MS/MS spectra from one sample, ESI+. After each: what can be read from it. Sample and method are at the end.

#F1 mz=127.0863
(57.9352 14)
(58.0655 11) "C3H8N+ loss of C3H3NO"
(59.0608 59) "C2H7N2+ loss of C4H4O"
(60.0448 8) "C2H6NO+ loss of C4H5N"
(68.0497 6) "C4H6N+ loss of C2H5NO"
(69.0337 19) "C4H5O+ loss of C2H6N2"
(69.0701 6) "C5H9+ loss of CH2N2O"
(83.0604 6) "C4H7N2+ loss of C2H4O"
(84.0444 7) "C4H6NO+ loss of C2H5N"
(84.0808 6) "C5H10N+ loss of HNCO"
(85.0396 7) "C3H5N2O+ loss of C3H6"
(85.0760 51) "C4H9N2+ loss of C2H2O"
(86.0601 9) "C4H8NO+ loss of C2H3N"
(86.0963 9)
(99.0913 10) "C5H11N2+ loss of CO"
(116.9717 16)
(118.9671 6)
(127.0864 100) "precursor"
ID: Ion formula C6H11N2O+; adduct and structure open. RT 705 s.

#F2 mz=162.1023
(120.0803 2) "C8H10N+ loss of CH2N2"
(121.0757 3) "C7H9N2+ loss of C2H3N"
(122.0713 3) "C6H8N3+ loss of C3H4"
(122.0837 4) "C7H10N2+•"
(122.1100 2)
(134.0711 2) "C7H8N3+ loss of C2H4"
(136.0864 2) "C7H10N3+ loss of C2H2"
(162.1024 100) "precursor"
ID: Ion formula C9H12N3+; adduct and structure open. RT 702 s.

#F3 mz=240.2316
(55.0547 13) "C4H7+ loss of C11H23NO"
(57.0703 11) "C4H9+ loss of C11H21NO"
(60.0448 27) "C2H6NO+ loss of C13H24"
(69.0701 42) "C5H9+ loss of C10H21NO"
(71.0858 5) "C5H11+ loss of C10H19NO"
(72.0810 2)
(83.0856 24) "C6H11+ loss of C9H19NO"
(85.1013 9) "C6H13+ loss of C9H17NO"
(89.0596 3)
(97.1011 27) "C7H13+ loss of C8H17NO"
(111.1168 25) "C8H15+ loss of C7H15NO"
(114.1278 2) "C7H16N+ loss of C8H14O"
(125.1321 6) "C9H17+ loss of C6H13NO"
(159.0655 2)
(181.0473 7)
(181.1949 8) "C13H25+ loss of C2H5NO"
(198.2213 52) "C13H28N+ loss of C2H2O"
(240.2318 100) "precursor"
ID: Ion formula C15H30NO+; adduct and structure open. RT 706 s.

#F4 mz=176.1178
(95.0601 2) "C5H7N2+ loss of C5H7N"
(134.0710 3) "C7H8N3+ loss of C3H6"
(134.0963 2) "C9H12N+ loss of CH2N2"
(135.0662 2)
(135.0915 7) "C8H11N2+ loss of C2H3N"
(136.0866 6) "C7H10N3+ loss of C3H4"
(136.0991 4) "C8H12N2+•"
(137.0943 2) "C7H11N3+•"
(148.0867 4) "C8H10N3+ loss of C2H4"
(148.1118 2)
(149.1071 2) "C9H13N2+ loss of HCN"
(150.1021 2) "C8H12N3+ loss of C2H2"
(158.0708 3)
(159.0659 2)
(159.0914 3) "C10H11N2+ loss of NH3"
(160.0866 2) "C9H10N3+ loss of CH4"
(161.0941 3) "C9H11N3+•"
(176.1179 100) "precursor"
ID: Ion formula C10H14N3+; adduct and structure open. RT 706 s.

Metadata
Organism or sample type: Mus musculus
Acquired on: Q Exactive
Preparation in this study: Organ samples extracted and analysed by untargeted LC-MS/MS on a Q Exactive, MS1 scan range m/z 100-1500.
Sample: material: lung; sex: female
Data set: ABX 3D Mouse Plates 22-28
